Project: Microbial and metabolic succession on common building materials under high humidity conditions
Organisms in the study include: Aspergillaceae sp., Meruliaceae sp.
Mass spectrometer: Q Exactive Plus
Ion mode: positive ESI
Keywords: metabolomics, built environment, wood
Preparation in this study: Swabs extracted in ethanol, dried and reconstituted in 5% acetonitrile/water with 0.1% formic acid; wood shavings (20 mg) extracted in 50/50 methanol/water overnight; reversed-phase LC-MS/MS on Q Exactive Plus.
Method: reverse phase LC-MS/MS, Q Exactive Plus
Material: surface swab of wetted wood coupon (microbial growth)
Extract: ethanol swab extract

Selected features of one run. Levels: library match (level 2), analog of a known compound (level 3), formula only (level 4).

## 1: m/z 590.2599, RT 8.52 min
137.0596 999 C8H9O2+
161.0595 77 C10H9O2+
187.0753 61 C12H11O2+
199.0749 56 C13H11O2+
213.0905 59 C14H13O2+
229.0867 51
321.1150 57
335.1274 266 C21H19O4+
347.1270 200
365.1381 172 C22H21O5+
-> Likely formula C30H36O11 ([M+NH4]+, ion C30H40NO11+). Estimated probability 0.96.

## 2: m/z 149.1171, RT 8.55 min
59.0493 515 C3H7O+
73.0647 999 C4H9O+
89.9397 86
96.0331 84
104.0086 83
105.0324 84
121.0283 422
122.0188 75
130.9663 168
132.0034 262
-> Likely formula C7H16O3 ([M+H]+, ion C7H17O3+). Estimated probability 0.98.

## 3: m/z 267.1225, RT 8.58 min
98.9838 74
159.0803 212 C11H11O+
161.0957 78 C11H13O+
187.0751 196 C12H11O2+
189.0909 112 C12H13O2+
204.0776 92
219.1011 70 C13H15O3+
231.1014 77 C14H15O3+
249.1116 999 C14H17O4+
250.1154 73
-> Likely formula C14H18O5 ([M+H]+, ion C14H19O5+). Estimated probability 0.95.

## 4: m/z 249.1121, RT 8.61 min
118.0776 229 C9H10+•
129.0700 71 C10H9+
131.0854 131 C10H11+
159.0802 317 C11H11O+
161.0959 999 C11H13O+
187.0754 190 C12H11O2+
189.0907 132 C12H13O2+
204.0779 146 C12H12O3+•
231.1014 124 C14H15O3+
249.1117 816 precursor
-> The ion is C14H17O4+. Estimated probability 0.99.

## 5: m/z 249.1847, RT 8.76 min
118.0776 230 C9H10+•
131.0856 64 C10H11+
159.0801 130
160.1243 73
161.0959 999 C11H13O+
162.0990 57
176.1195 86
187.0751 96
189.0911 66
231.1009 62
-> The ion is C16H25O2+. May be an in-source fragment. Estimated probability 0.98.

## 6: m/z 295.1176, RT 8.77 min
115.0389 211 C5H7O3+
129.0181 158 C5H5O4+
139.0023 45
149.0237 52 C8H5O3+
157.0493 999 C7H9O4+
158.0537 52
175.0385 63 C10H7O3+
213.0912 70 C14H13O2+
-> Formula C15H18O6 ([M+H]+), rings plus double bonds: 7. No structure assigned.

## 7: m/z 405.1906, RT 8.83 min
107.0493 47 C7H7O+
131.0488 63 C9H7O+
133.0640 54 C9H9O+
137.0592 44 C8H9O2+
140.1437 42
161.0600 59 C10H9O2+
163.0752 204 C10H11O2+
167.0701 999 C9H11O3+
193.0858 236 C11H13O3+
-> The ion is C22H29O7+. Estimated probability 1.00.

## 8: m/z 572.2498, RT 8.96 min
137.0596 999 C8H9O2+
151.0753 170 C9H11O2+
163.0751 132 C10H11O2+
167.0702 457 C9H11O3+
193.0858 143 C11H13O3+
259.0964 71 C15H15O4+
315.1006 65
335.1268 199 C21H19O4+
347.1269 172 C22H19O4+
365.1384 80 C22H21O5+
-> Likely formula C30H34O10 ([M+NH4]+, ion C30H38NO10+). Estimated probability 0.95.

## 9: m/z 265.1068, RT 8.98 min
117.0699 95 C9H9+
145.0646 820 C10H9O+
159.0796 62 C11H11O+
173.0594 999 C11H9O2+
174.0648 63
177.0909 541 C11H13O2+
190.0621 471 C11H10O3+•
203.0705 72 C12H11O3+
205.0852 519 C12H13O3+
217.0849 555 C13H13O3+
-> The ion is C14H17O5+. Estimated probability 1.00.

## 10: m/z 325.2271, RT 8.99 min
84.0806 95 C5H10N+
86.0963 999 C5H12N+
91.0541 604 C7H7+ benzyl/tropylium
233.1645 474 C14H21N2O+
234.1682 43
325.2275 75 precursor
-> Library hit: Denatonium; C21H29N2O; [M]+; CC[N+](CC)(CC(=O)Nc1c(C)cccc1C)Cc1ccccc1.

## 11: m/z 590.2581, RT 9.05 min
137.0596 999 C8H9O2+
147.0437 100 C9H7O2+
151.0393 69 C8H7O3+
161.0594 168 C10H9O2+
175.0757 344 C11H11O2+
187.0753 902 C12H11O2+
189.0912 267 C12H13O2+
217.0861 112 C13H13O3+
347.1299 65
451.0900 70
-> Likely formula C30H36O11 ([M+NH4]+, ion C30H40NO11+). Estimated probability 0.95.

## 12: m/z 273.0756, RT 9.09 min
59.0493 53 C3H7O+
173.0236 243
194.9414 58
201.0179 969
202.0213 55
215.0339 619 C12H7O4+
219.0287 999 C11H7O5+
-> The ion is C15H13O5+. Estimated probability 0.92.

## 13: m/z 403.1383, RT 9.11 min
131.0490 146 C9H7O+
137.0596 999 C8H9O2+
145.0643 118 C10H9O+
151.0388 116 C8H7O3+
167.0707 389 C9H11O3+
177.0541 147 C10H9O3+
181.0498 633 C9H9O4+
191.0707 462 C11H11O3+
219.0650 151 C12H11O4+
233.0814 125 C13H13O4+
-> Likely formula C21H22O8 ([M+H]+, ion C21H23O8+). Estimated probability 0.89.

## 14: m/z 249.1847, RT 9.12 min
118.0776 251 C9H10+•
133.1008 43 C10H13+
159.0806 59
160.1244 77
161.0958 999 C11H13O+
162.1001 73
176.1196 55
187.0759 41
-> The ion is C16H25O2+. May be an in-source fragment. Estimated probability 0.98.

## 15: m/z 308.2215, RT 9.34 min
85.0280 49 C4H5O2+
98.1292 39
107.0490 467 C7H7O+
174.9687 66
202.8956 88
281.0213 51
290.2113 179 C18H28NO2+
308.2213 999 precursor
-> The ion is C18H30NO3+. Estimated probability 0.99.

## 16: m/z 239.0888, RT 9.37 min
59.0492 234 C3H7O+
91.0541 44 C7H7+
105.0334 999 C7H5O+
142.0212 44
149.0594 47 C9H9O2+
163.0753 699 C10H11O2+
212.9238 40
239.0898 343 precursor
-> The ion is C10H16NaO5+. Another ion of the same compound would help confirm this. Estimated probability 0.97.

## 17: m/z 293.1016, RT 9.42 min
115.0389 301 C5H7O3+
129.0180 184 C5H5O4+
157.0493 999 C7H9O4+
213.0912 81 C14H13O2+
215.1277 197
259.1528 69
-> The ion is C15H17O6+. Another ion of the same compound would help confirm this. Estimated probability 0.91.

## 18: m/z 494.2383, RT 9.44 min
107.0490 999 C7H7O+
133.0647 820 C9H9O+
177.0906 95 C11H13O2+
191.1063 113 C12H15O2+
-> Neutral formula C25H32O9 ([M+NH4]+); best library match 1,7-bis(4-hydroxyphenyl)-5-[(2R,3R,4S,5S,6R)-3,4,5-trihydroxy-6-(hydroxymethyl)oxan-2-yl]oxyheptan-3-one, SMILES O=C(CCc1ccc(O)cc1)CC(CCc1ccc(O)cc1)OC1OC(CO)C(O)C(O)C1O. Stereochemistry is not determined. Belongs to Diarylheptanoids.

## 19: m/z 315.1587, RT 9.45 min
91.0541 106
92.0574 66
107.0490 999 C7H7O+
133.0646 754 C9H9O+
134.0679 50
149.0231 52
149.0599 89
-> Level 3: C19H22O4 | [M+H]+ | Platyphyllonol or isomer | O=C(CCc1ccc(O)cc1)CC(O)CCc1ccc(O)cc1. Compound class: Phenylpropanoids and polyketides / Diarylheptanoids.

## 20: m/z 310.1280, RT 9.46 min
101.0597 201 C5H9O2+
113.0595 107 C6H9O2+
159.0441 118 C10H7O2+
185.0957 218 C13H13O+
187.0385 235
195.0802 302 C14H11O+
213.0907 999 C14H13O2+
215.0335 457 C12H7O4+
229.0865 122 C14H13O3+
257.0811 182 C15H13O4+
-> Likely formula C15H16O6 ([M+NH4]+, ion C15H20NO6+). Estimated probability 0.94.

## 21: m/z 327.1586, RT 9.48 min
98.9839 230
103.0539 64 C8H7+
131.0488 101 C9H7O+
133.0647 344 C9H9O+
135.0804 66 C9H11O+
137.0595 999 C8H9O2+
145.0648 82 C10H9O+
151.0749 142 C9H11O2+
163.0751 587 C10H11O2+
263.1061 59 C18H15O2+
-> The ion is C20H23O4+. Estimated probability 1.00.
Ranked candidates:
- Secoisolariciresinol, COc1cc(CC(CO)C(CO)Cc2ccc(O)c(OC)c2)ccc1O as [M+H-2H2O]+ 30%
- COc1ccc2c(c1)CC(C1COc3ccc(OC)cc3C1)CO2 as [M+H]+ 3%
- something else 67%

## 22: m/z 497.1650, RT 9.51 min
107.0490 701 C7H7O+
108.0525 89
133.0647 179 C9H9O+
147.0805 81 C10H11O+
151.0387 999 C8H7O3+
153.0547 86 C8H9O3+
169.0497 139 C8H9O4+
185.0806 195 C9H13O4+
187.1115 199 C13H15O+
-> Likely formula C23H28O12 ([M+H]+, ion C23H29O12+). Class: Tannins. Estimated probability 0.98.
Ranked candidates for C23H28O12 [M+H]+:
- COc1cc(C(=O)OCC2OC(Oc3cc(OC)c(OC)c(OC)c3)C(O)C(O)C2O)ccc1O 13%
- something else 87%

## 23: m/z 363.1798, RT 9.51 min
131.0489 81 C9H7O+
133.0648 201 C9H9O+
135.0803 67 C9H11O+
137.0597 999 C8H9O2+
145.0647 44 C10H9O+
151.0751 72 C9H11O2+
163.0753 400 C10H11O2+
-> Tentative: Secoisolariciresinol (C20H26O6, [M+H]+), COc1cc(CC(CO)C(CO)Cc2ccc(O)c(OC)c2)ccc1O, or a close isomer.

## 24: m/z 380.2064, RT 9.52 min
131.0490 62 C9H7O+
133.0646 222 C9H9O+
137.0596 999 C8H9O2+
151.0754 57 C9H11O2+
163.0753 456 C10H11O2+
203.1060 55 C13H15O2+
-> The ion is C20H30NO6+. Class: Dibenzylbutane lignans. Estimated probability 1.00.

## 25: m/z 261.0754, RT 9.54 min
159.0435 363 C10H7O2+
169.0653 148 C12H9O+
173.0598 83 C11H9O2+
187.0387 342 C11H7O3+
197.0593 718 C13H9O2+
201.0551 141 C12H9O3+
215.0699 501 C13H11O3+
225.0541 427 C14H9O3+
243.0648 999 C14H11O4+
244.0691 81
-> Likely formula C14H12O5 ([M+H]+, ion C14H13O5+). Estimated probability 0.94.
Ranked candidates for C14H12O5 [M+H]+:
- 4-(1-hydroxy-3,4-dioxonaphthalen-2-yl)butanoic acid, O=C(O)CCCC1=C(O)c2ccccc2C(=O)C1=O 29%
- CC1OC2=C(C(=O)c3ccccc3C2=O)C(O)C1O 15%
- C=C(CC1CC(=O)c2ccccc2C(=O)O1)C(=O)O 11%
- something else 45%

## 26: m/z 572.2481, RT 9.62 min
131.0490 78 C9H7O+
137.0595 999 C8H9O2+
151.0753 130 C9H11O2+
175.0752 164 C11H11O2+
187.0749 409 C12H11O2+
217.0861 58 C13H13O3+
285.1140 88
297.1107 72 C18H17O4+
335.1260 234 C21H19O4+
347.1265 189 C22H19O4+
-> Likely formula C30H34O10 ([M+NH4]+, ion C30H38NO10+). Estimated probability 0.99.

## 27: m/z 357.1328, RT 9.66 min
135.0438 999 C8H7O2+
137.0595 329 C8H9O2+
161.0958 794 C11H13O+
175.0750 375 C11H11O2+
176.1192 266 C12H16O+•
177.0908 328 C11H13O2+
187.0751 563 C12H11O2+
189.0905 260 C12H13O2+
217.0856 206 C13H13O3+
249.1844 569
-> Likely formula C20H20O6 ([M+H]+, ion C20H21O6+). Estimated probability 0.94.
Ranked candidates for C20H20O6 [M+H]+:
- Pluviatilol, COc1cc(C2OCC3C(c4ccc5c(c4)OCO5)OCC23)ccc1O 16%
- COc1cc(C2OCC3(c4ccc5c(c4)OCO5)COCC23)ccc1O 4%
- COc1ccc(C2OCC3C(c4ccc5c(c4)OCO5)OCC23)cc1O 4%
- something else 76%

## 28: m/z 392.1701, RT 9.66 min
131.0490 261 C9H7O+
135.0437 999 C8H7O2+
137.0594 413 C8H9O2+
149.0232 618 C8H5O3+
175.0750 280 C11H11O2+
187.0750 555 C12H11O2+
189.0907 348 C12H13O2+
217.0853 370 C13H13O3+
291.1009 252 C19H15O3+
321.1104 290 C20H17O4+
-> Likely formula C20H22O7 ([M+NH4]+, ion C20H26NO7+). Estimated probability 1.00.

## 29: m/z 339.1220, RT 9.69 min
135.0439 999 C8H7O2+
137.0595 409 C8H9O2+
187.0751 504 C12H11O2+
189.0908 396 C12H13O2+
217.0857 374 C13H13O3+
261.0906 212 C18H13O2+
263.1063 193 C18H15O2+
289.0858 315 C19H13O3+
291.1011 364 C19H15O3+
321.1114 242 C20H17O4+
-> The ion is C20H19O5+. Estimated probability 1.00.

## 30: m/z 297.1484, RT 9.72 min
107.0491 357 C7H7O+
131.0494 296 C9H7O+
133.0644 774 C9H9O+
149.0232 150 C8H5O3+
199.0751 171 C13H11O2+
211.0752 730 C14H11O2+
223.0747 362 C15H11O2+
237.0905 999 C16H13O2+
261.1271 434 C19H17O+
279.1369 664 C19H19O2+
-> The ion is C19H21O3+. Estimated probability 1.00.

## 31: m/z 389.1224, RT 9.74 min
68.9970 234 C3HO2+
111.0439 67 C6H7O2+
123.0438 53 C7H7O2+
137.0598 310 C8H9O2+
147.0443 69 C9H7O2+
149.0233 505 C8H5O3+
177.0546 173 C10H9O3+
191.0336 999 C10H7O4+
260.1289 45
311.0912 57 C18H15O5+
-> Likely formula C20H20O8 ([M+H]+, ion C20H21O8+). Estimated probability 0.87.

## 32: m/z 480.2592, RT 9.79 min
107.0490 999 C7H7O+
133.0648 61 C9H9O+
147.0804 65 C10H11O+
189.1270 322 C13H17O+
283.1680 140 C19H23O2+
-> Putatively 2-[1,7-bis(4-hydroxyphenyl)heptan-3-yloxy]-6-(hydroxymethyl)oxane-3,4,5-triol (C25H34O8, [M+NH4]+): OCC1OC(OC(CCCCc2ccc(O)cc2)CCc2ccc(O)cc2)C(O)C(O)C1O A positional isomer or stereoisomer could give the same spectrum. Class: Diarylheptanoids.

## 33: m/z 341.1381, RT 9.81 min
75.0259 109
123.0438 103 C7H7O2+
135.0438 206 C8H7O2+
137.0596 999 C8H9O2+
187.0754 365 C12H11O2+
189.0914 290 C12H13O2+
217.0863 113 C13H13O3+
263.1071 96 C18H15O2+
279.1012 111 C18H15O3+
291.1007 324 C19H15O3+
-> The ion is C20H21O5+. Class: Furanoid lignans. Estimated probability 1.00.

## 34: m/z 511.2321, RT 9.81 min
131.0496 72 C9H7O+
137.0596 999 C8H9O2+
151.0755 390 C9H11O2+
163.0757 180 C10H11O2+
175.0764 46
203.1064 40 C13H15O2+
227.1067 82 C15H15O2+
253.0855 69 C16H13O3+
255.1014 53 C16H15O3+
-> Ion formula probably C29H35O8+. Estimated probability 0.69.

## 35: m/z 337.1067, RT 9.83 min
97.0405 44
126.0335 44
126.0564 47
156.9619 42
277.0859 196 C18H13O3+
287.0715 56
305.0807 999 C19H13O4+
306.0844 186
322.0836 104 C19H14O5+•
337.1059 578 precursor
-> The ion is C20H17O5+. Estimated probability 1.00.
Ranked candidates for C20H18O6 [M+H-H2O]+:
- 3-Hydroxyterphenyllin, COc1cc(-c2ccc(O)cc2)c(OC)c(O)c1-c1ccc(O)c(O)c1 17%
- something else 83%

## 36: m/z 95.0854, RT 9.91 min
67.0541 624 C5H7+
84.0227 122
93.0698 117
95.0850 999 precursor
-> The ion is C7H11+. Estimated probability 0.98.

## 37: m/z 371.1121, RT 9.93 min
55.0179 251 C3H3O+
101.0595 206 C5H9O2+
111.0437 205 C6H7O2+
135.0438 999 C8H7O2+
137.0597 622 C8H9O2+
149.0232 263 C8H5O3+
151.0387 813 C8H7O3+
161.0592 449 C10H9O2+
175.0750 800 C11H11O2+
203.0698 312 C12H11O3+
-> The ion is C20H19O7+. Estimated probability 1.00.

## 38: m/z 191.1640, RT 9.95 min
57.0701 166 C4H9+
59.0493 999 C3H7O+
105.9630 99
108.9043 98
110.0086 61
149.0232 495
149.9306 93
150.0267 114
-> Likely formula C10H22O3 ([M+H]+, ion C10H23O3+). Class: Organooxygen compounds. Estimated probability 0.95.
Ranked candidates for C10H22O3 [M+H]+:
- 1-(1-butoxypropan-2-yloxy)propan-2-ol, CCCCOCC(C)OCC(C)O 17%
- 3-(3-butoxypropoxy)propan-1-ol, CCCCOCCCOCCCO (in silico) 3%
- something else 80%
